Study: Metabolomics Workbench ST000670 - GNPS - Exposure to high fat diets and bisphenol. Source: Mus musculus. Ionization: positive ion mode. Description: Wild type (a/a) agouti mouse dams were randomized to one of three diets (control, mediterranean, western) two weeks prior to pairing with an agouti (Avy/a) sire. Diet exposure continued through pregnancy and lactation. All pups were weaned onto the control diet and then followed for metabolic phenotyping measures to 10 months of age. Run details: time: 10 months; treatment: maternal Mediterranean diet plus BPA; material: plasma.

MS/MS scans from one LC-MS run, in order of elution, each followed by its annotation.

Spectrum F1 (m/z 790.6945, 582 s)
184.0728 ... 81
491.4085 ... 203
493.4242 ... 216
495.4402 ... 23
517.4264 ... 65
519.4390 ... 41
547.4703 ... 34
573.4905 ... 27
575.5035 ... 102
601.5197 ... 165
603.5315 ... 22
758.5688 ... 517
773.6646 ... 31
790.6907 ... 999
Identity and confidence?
Level 3: TG 46:3 | C49H88O6 | [M+NH4]+.
Peak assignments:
790.6907: C49H92NO6+ (precursor)
773.6646: C49H89O6+ (NH3 lost)
603.5315: C39H71O4+
601.5197: C39H69O4+
575.5035: C37H67O4+
573.4905: C37H65O4+
547.4703: C35H63O4+
519.4390: C33H59O4+
517.4264: C33H57O4+
495.4402: C31H59O4+
493.4242: C31H57O4+
491.4085: C31H55O4+

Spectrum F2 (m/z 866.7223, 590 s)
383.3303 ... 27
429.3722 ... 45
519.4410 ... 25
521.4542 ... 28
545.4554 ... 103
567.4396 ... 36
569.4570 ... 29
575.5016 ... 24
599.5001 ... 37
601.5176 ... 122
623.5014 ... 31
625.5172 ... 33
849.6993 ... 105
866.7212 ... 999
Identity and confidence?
[M+NH4]+ of TG 52:7, C55H92O6 (rule-based lipid annotation). Only the total of carbons and double bonds is known.
Peak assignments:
866.7212: C55H96NO6+ (precursor)
849.6993: C55H93O6+ (NH3 lost)
625.5172: C41H69O4+
623.5014: C41H67O4+
601.5176: C39H69O4+
599.5001: C39H67O4+
575.5016: C37H67O4+
569.4570: C37H61O4+
567.4396: C37H59O4+
545.4554: C35H61O4+
521.4542: C33H61O4+
519.4410: C33H59O4+
429.3722: C29H49O2+
383.3303: C27H43O+

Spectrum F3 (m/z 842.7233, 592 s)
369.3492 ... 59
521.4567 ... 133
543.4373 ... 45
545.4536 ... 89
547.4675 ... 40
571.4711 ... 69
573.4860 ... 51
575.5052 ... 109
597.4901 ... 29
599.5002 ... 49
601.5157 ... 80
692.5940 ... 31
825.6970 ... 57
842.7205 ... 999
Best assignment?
Level 3: TG 50:5 | C53H92O6 | [M+NH4]+. Only the total of carbons and double bonds is known.
Peak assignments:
842.7205: C53H96NO6+ (precursor)
825.6970: C53H93O6+ (NH3 lost)
601.5157: C39H69O4+
599.5002: C39H67O4+
597.4901: C39H65O4+
575.5052: C37H67O4+
573.4860: C37H65O4+
571.4711: C37H63O4+
547.4675: C35H63O4+
545.4536: C35H61O4+
543.4373: C35H59O4+
521.4567: C33H61O4+
369.3492: C27H45+

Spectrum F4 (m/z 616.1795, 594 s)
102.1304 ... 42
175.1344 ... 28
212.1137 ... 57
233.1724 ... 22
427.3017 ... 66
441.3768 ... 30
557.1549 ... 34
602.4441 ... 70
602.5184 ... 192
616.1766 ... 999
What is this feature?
Unassigned.

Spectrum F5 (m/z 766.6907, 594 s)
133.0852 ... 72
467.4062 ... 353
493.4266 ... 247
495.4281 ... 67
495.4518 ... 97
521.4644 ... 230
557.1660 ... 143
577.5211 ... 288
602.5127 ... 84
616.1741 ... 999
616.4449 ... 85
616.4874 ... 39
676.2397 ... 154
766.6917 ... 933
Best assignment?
triacylglycerol; TG 44:1; C47H88O6; [M+NH4]+.
Peak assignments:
766.6917: C47H92NO6+ (precursor)
577.5211: C37H69O4+
493.4266: C31H57O4+
467.4062: C29H55O4+

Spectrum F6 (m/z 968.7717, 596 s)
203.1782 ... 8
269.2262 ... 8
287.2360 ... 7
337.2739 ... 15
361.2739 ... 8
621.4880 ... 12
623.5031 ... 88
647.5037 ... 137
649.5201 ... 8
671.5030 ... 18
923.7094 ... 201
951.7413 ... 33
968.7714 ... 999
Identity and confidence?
Level 3: TG 60:12 | C63H98O6 | [M+NH4]+. Sum composition; the individual chains are not resolved.
Peak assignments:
968.7714: C63H102NO6+ (precursor)
951.7413: C63H99O6+ (NH3 lost)
923.7094: C61H95O6+ (C2H7N lost)
671.5030: C45H67O4+
649.5201: C43H69O4+
647.5037: C43H67O4+
623.5031: C41H67O4+
621.4880: C41H65O4+
361.2739: C23H37O3+
337.2739: C21H37O3+
203.1782: C15H23+

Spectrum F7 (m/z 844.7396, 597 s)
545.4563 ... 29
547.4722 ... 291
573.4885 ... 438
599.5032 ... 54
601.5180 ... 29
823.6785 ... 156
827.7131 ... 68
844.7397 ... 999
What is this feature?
Lipid: TG 50:4 (C53H94O6, [M+NH4]+).
Peak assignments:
844.7397: C53H98NO6+ (precursor)
827.7131: C53H95O6+ (NH3 lost)
601.5180: C39H69O4+
599.5032: C39H67O4+
573.4885: C37H65O4+
547.4722: C35H63O4+
545.4563: C35H61O4+

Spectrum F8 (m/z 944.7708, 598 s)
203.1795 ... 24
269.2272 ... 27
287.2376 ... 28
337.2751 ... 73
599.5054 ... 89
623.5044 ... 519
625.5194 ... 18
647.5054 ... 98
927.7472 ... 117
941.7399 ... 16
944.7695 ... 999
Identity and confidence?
triacylglycerol; TG 58:10; C61H98O6; [M+NH4]+.
Peak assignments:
944.7695: C61H102NO6+ (precursor)
927.7472: C61H99O6+ (NH3 lost)
647.5054: C43H67O4+
623.5044: C41H67O4+
599.5054: C39H67O4+
337.2751: C21H37O3+
287.2376: C20H31O+
269.2272: C20H29+
203.1795: C15H23+

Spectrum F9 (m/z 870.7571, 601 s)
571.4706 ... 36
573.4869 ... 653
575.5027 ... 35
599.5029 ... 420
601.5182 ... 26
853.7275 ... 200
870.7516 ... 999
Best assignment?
triacylglycerol; TG 52:5; C55H96O6; [M+NH4]+.
Peak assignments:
870.7516: C55H100NO6+ (precursor)
853.7275: C55H97O6+ (NH3 lost)
599.5029: C39H67O4+
575.5027: C37H67O4+
573.4869: C37H65O4+
571.4706: C37H63O4+

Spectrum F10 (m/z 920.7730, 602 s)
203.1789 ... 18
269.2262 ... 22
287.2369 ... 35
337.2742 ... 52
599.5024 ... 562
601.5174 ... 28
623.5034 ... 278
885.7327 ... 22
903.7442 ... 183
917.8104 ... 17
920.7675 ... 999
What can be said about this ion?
[M+NH4]+ of TG 56:8, C59H98O6 (rule-based lipid annotation).
Peak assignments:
920.7675: C59H102NO6+ (precursor)
903.7442: C59H99O6+ (NH3 lost)
623.5034: C41H67O4+
601.5174: C39H69O4+
599.5024: C39H67O4+
337.2742: C21H37O3+
287.2369: C20H31O+

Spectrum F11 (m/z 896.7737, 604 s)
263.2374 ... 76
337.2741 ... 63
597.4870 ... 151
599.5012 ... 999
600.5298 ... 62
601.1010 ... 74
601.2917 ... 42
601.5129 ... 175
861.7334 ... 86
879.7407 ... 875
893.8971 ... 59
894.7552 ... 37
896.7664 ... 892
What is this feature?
Lipid: TG 54:6 (C57H98O6, [M+NH4]+).
Peak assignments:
896.7664: C57H102NO6+ (precursor)
879.7407: C57H99O6+ (NH3 lost)
861.7334: C57H97O5+ (H2O + NH3 lost)
600.5298: C39H70NO3+
599.5012: C39H67O4+
597.4870: C39H65O4+
337.2741: C21H37O3+
263.2374: C18H31O+

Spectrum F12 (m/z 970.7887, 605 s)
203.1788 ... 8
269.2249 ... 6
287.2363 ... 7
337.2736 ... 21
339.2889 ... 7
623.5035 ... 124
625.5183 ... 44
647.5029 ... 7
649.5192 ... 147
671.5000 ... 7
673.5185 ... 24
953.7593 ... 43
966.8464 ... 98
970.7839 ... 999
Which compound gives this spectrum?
triacylglycerol; TG 60:11; C63H100O6; [M+NH4]+. Sum composition; the individual chains are not resolved.
Peak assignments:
970.7839: C63H104NO6+ (precursor)
953.7593: C63H101O6+ (NH3 lost)
673.5185: C45H69O4+
671.5000: C45H67O4+
649.5192: C43H69O4+
647.5029: C43H67O4+
625.5183: C41H69O4+
623.5035: C41H67O4+
339.2889: C21H39O3+
337.2736: C21H37O3+
287.2363: C20H31O+
269.2249: C20H29+
203.1788: C15H23+

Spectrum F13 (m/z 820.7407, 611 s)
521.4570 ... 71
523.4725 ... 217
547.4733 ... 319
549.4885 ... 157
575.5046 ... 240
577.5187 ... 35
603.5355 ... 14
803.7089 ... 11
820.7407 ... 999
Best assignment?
Level 3: TG 48:2 | C51H94O6 | [M+NH4]+.
Peak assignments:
820.7407: C51H98NO6+ (precursor)
603.5355: C39H71O4+
577.5187: C37H69O4+
575.5046: C37H67O4+
549.4885: C35H65O4+
547.4733: C35H63O4+
523.4725: C33H63O4+
521.4570: C33H61O4+

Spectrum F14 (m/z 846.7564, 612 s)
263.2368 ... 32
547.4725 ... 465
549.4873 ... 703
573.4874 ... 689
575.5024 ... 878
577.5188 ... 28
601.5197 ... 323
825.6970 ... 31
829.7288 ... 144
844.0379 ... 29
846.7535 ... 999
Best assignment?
triacylglycerol; TG 50:3; C53H96O6; [M+NH4]+.
Peak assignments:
846.7535: C53H100NO6+ (precursor)
829.7288: C53H97O6+ (NH3 lost)
601.5197: C39H69O4+
575.5024: C37H67O4+
573.4874: C37H65O4+
549.4873: C35H65O4+
547.4725: C35H63O4+

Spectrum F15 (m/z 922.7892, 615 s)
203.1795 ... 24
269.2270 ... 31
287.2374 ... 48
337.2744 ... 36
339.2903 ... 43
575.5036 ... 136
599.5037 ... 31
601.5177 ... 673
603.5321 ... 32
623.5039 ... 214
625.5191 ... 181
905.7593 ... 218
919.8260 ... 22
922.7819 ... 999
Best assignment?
triacylglycerol; TG 56:7; C59H100O6; [M+NH4]+.
Peak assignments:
922.7819: C59H104NO6+ (precursor)
905.7593: C59H101O6+ (NH3 lost)
625.5191: C41H69O4+
623.5039: C41H67O4+
603.5321: C39H71O4+
601.5177: C39H69O4+
599.5037: C39H67O4+
575.5036: C37H67O4+
339.2903: C21H39O3+
337.2744: C21H37O3+
287.2374: C20H31O+
269.2270: C20H29+

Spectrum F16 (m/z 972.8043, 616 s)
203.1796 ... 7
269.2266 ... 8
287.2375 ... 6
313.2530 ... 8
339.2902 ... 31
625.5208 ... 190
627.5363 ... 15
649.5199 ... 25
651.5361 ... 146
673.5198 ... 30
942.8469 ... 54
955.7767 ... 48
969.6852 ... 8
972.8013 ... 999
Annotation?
[M+NH4]+ of TG 60:10, C63H102O6 (rule-based lipid annotation). Sum composition; the individual chains are not resolved.
Peak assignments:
972.8013: C63H106NO6+ (precursor)
955.7767: C63H103O6+ (NH3 lost)
673.5198: C45H69O4+
651.5361: C43H71O4+
649.5199: C43H69O4+
627.5363: C41H71O4+
625.5208: C41H69O4+
339.2902: C21H39O3+
313.2530: C22H33O+
269.2266: C20H29+

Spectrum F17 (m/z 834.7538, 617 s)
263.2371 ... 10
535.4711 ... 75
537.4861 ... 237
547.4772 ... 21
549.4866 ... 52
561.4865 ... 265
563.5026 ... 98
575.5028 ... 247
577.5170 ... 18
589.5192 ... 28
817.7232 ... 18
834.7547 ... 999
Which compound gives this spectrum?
[M+NH4]+ of TG 49:2, C52H96O6 (rule-based lipid annotation). Only the total of carbons and double bonds is known.
Peak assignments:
834.7547: C52H100NO6+ (precursor)
817.7232: C52H97O6+ (NH3 lost)
589.5192: C38H69O4+
577.5170: C37H69O4+
575.5028: C37H67O4+
563.5026: C36H67O4+
561.4865: C36H65O4+
549.4866: C35H65O4+
537.4861: C34H65O4+
535.4711: C34H63O4+

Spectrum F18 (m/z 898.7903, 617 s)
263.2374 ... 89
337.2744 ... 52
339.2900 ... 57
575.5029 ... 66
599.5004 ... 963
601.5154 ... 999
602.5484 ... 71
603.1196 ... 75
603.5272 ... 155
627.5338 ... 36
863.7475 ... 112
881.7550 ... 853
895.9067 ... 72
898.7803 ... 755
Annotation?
[M+NH4]+ of TG 54:5, C57H100O6 (rule-based lipid annotation).
Peak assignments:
898.7803: C57H104NO6+ (precursor)
881.7550: C57H101O6+ (NH3 lost)
863.7475: C57H99O5+ (H2O + NH3 lost)
602.5484: C39H72NO3+
601.5154: C39H69O4+
599.5004: C39H67O4+
575.5029: C37H67O4+
339.2900: C21H39O3+
337.2744: C21H37O3+
263.2374: C18H31O+

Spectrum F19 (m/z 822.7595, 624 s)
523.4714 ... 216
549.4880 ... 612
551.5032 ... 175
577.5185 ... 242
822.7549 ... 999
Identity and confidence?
triacylglycerol; TG 48:1; C51H96O6; [M+NH4]+.
Peak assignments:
822.7549: C51H100NO6+ (precursor)
577.5185: C37H69O4+
551.5032: C35H67O4+
549.4880: C35H65O4+
523.4714: C33H63O4+

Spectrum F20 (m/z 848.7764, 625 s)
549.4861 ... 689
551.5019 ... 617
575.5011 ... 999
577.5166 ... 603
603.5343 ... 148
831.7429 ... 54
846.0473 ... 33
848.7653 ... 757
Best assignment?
triacylglycerol; TG 50:2; C53H98O6; [M+NH4]+.
Peak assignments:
848.7653: C53H102NO6+ (precursor)
831.7429: C53H99O6+ (NH3 lost)
603.5343: C39H71O4+
577.5166: C37H69O4+
575.5011: C37H67O4+
551.5019: C35H67O4+
549.4861: C35H65O4+

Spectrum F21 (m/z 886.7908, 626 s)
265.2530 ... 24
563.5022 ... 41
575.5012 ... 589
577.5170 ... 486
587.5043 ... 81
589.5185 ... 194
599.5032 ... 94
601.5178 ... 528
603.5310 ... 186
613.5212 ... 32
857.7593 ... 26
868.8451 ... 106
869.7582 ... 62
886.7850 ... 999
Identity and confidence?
triacylglycerol; TG 53:4; C56H100O6; [M+NH4]+.
Peak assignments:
886.7850: C56H104NO6+ (precursor)
869.7582: C56H101O6+ (NH3 lost)
857.7593: C55H101O6+ (CH3N lost)
613.5212: C40H69O4+
603.5310: C39H71O4+
601.5178: C39H69O4+
599.5032: C39H67O4+
589.5185: C38H69O4+
587.5043: C38H67O4+
577.5170: C37H69O4+
575.5012: C37H67O4+
563.5022: C36H67O4+
265.2530: C18H33O+

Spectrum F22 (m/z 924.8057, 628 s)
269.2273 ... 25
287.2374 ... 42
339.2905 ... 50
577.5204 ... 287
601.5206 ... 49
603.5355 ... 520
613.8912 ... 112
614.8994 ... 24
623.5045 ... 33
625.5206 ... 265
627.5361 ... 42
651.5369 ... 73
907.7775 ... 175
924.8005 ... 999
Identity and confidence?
triacylglycerol; TG 56:6; C59H102O6; [M+NH4]+.
Peak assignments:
924.8005: C59H106NO6+ (precursor)
907.7775: C59H103O6+ (NH3 lost)
651.5369: C43H71O4+
627.5361: C41H71O4+
625.5206: C41H69O4+
623.5045: C41H67O4+
603.5355: C39H71O4+
601.5206: C39H69O4+
577.5204: C37H69O4+
339.2905: C21H39O3+
287.2374: C20H31O+
269.2273: C20H29+

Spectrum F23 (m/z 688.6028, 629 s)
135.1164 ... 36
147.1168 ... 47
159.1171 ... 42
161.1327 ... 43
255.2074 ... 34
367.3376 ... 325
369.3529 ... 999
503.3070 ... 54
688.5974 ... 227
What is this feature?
[M+NH4]+ of CE 20:5, C47H74O2 (rule-based lipid annotation).
Peak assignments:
688.5974: C47H78NO2+ (precursor)
369.3529: C27H45+
367.3376: C27H43+
161.1327: C12H17+
159.1171: C12H15+
147.1168: C11H15+

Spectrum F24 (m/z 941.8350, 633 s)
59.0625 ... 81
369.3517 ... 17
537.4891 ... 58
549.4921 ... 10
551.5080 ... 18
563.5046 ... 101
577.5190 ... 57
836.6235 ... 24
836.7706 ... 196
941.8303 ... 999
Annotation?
Unknown.

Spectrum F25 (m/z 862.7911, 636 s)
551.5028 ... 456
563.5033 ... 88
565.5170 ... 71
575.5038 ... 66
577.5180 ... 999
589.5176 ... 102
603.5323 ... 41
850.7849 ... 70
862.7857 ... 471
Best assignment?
triacylglycerol; TG 51:2; C54H100O6; [M+NH4]+.
Peak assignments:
862.7857: C54H104NO6+ (precursor)
603.5323: C39H71O4+
589.5176: C38H69O4+
577.5180: C37H69O4+
575.5038: C37H67O4+
565.5170: C36H69O4+
563.5033: C36H67O4+
551.5028: C35H67O4+

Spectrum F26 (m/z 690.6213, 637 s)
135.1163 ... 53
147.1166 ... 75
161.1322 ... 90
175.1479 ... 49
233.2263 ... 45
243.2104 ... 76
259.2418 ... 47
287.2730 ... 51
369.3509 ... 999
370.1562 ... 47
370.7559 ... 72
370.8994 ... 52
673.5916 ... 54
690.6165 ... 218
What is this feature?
Fragments are those of a cholesteryl ester. Mass fits CE 20:4, C47H76O2, as [M+NH4]+.
Peak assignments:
690.6165: C47H80NO2+ (precursor)
673.5916: C47H77O2+ (NH3 lost)
369.3509: C27H45+
287.2730: C21H35+
259.2418: C19H31+
243.2104: C18H27+
233.2263: C17H29+
175.1479: C13H19+
161.1322: C12H17+
147.1166: C11H15+
135.1163: C10H15+

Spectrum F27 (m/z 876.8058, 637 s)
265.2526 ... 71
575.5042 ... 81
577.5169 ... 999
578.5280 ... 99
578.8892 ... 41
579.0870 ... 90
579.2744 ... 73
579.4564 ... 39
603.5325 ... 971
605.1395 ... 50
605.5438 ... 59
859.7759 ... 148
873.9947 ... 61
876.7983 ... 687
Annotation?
Lipid: TG 52:2 (C55H102O6, [M+NH4]+).
Peak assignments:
876.7983: C55H106NO6+ (precursor)
859.7759: C55H103O6+ (NH3 lost)
603.5325: C39H71O4+
577.5169: C37H69O4+
575.5042: C37H67O4+
265.2526: C18H33O+

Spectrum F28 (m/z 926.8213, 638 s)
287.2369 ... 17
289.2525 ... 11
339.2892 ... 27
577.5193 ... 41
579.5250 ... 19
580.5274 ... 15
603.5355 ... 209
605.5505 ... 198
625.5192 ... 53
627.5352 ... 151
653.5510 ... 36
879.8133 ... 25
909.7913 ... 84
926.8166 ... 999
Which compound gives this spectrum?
Lipid: TG 56:5 (C59H104O6, [M+NH4]+). Only the total of carbons and double bonds is known.
Peak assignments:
926.8166: C59H108NO6+ (precursor)
909.7913: C59H105O6+ (NH3 lost)
653.5510: C43H73O4+
627.5352: C41H71O4+
625.5192: C41H69O4+
605.5505: C39H73O4+
603.5355: C39H71O4+
580.5274: C36H70NO4+
577.5193: C37H69O4+
339.2892: C21H39O3+
289.2525: C20H33O+
287.2369: C20H31O+

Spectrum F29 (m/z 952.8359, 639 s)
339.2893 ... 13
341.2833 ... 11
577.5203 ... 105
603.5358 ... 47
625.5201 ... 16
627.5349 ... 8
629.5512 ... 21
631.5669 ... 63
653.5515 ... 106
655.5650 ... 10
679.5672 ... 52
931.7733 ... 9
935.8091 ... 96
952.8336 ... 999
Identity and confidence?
[M+NH4]+ of TG 58:6, C61H106O6 (rule-based lipid annotation).
Peak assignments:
952.8336: C61H110NO6+ (precursor)
935.8091: C61H107O6+ (NH3 lost)
679.5672: C45H75O4+
655.5650: C43H75O4+
653.5515: C43H73O4+
631.5669: C41H75O4+
629.5512: C41H73O4+
627.5349: C41H71O4+
625.5201: C41H69O4+
603.5358: C39H71O4+
577.5203: C37H69O4+
341.2833: C24H37O+
339.2893: C21H39O3+

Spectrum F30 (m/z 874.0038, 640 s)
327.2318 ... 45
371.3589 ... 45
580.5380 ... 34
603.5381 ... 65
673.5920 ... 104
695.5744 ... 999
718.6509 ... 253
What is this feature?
Unknown.

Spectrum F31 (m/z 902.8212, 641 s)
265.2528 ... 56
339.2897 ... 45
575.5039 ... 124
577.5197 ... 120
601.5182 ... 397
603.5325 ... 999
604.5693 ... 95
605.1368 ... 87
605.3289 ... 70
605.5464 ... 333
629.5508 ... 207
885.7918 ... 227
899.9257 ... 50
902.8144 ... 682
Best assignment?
[M+NH4]+ of TG 54:3, C57H104O6 (rule-based lipid annotation).
Peak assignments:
902.8144: C57H108NO6+ (precursor)
885.7918: C57H105O6+ (NH3 lost)
629.5508: C41H73O4+
605.5464: C39H73O4+
604.5693: C39H74NO3+
603.5325: C39H71O4+
601.5182: C39H69O4+
577.5197: C37H69O4+
575.5039: C37H67O4+
339.2897: C21H39O3+
265.2528: C18H33O+

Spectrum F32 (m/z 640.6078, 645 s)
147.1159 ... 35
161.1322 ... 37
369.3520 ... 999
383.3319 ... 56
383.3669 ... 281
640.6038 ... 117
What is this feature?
[M+NH4]+ of CE 16:1, C43H74O2 (rule-based lipid annotation).
Peak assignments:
640.6038: C43H78NO2+ (precursor)
383.3669: C28H47+
383.3319: C27H43O+
369.3520: C27H45+

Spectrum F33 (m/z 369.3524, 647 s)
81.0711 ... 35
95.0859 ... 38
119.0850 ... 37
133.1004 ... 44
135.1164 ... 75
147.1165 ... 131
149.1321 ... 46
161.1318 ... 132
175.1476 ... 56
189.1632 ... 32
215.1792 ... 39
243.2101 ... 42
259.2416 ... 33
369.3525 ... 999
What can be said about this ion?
The ion is C27H45+. Likely class: Steroids and steroid derivatives. Estimated probability 1.00. Co-elutes with F32, which gives this ion as a fragment: possibly formed in the source.
Peak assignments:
369.3525: C27H45+ (precursor)
259.2416: C19H31+
243.2101: C18H27+
215.1792: C16H23+
189.1632: C14H21+
175.1476: C13H19+
161.1318: C12H17+
149.1321: C11H17+
147.1165: C11H15+
135.1164: C10H15+
133.1004: C10H13+
119.0850: C9H11+
95.0859: C7H11+
81.0711: C6H9+
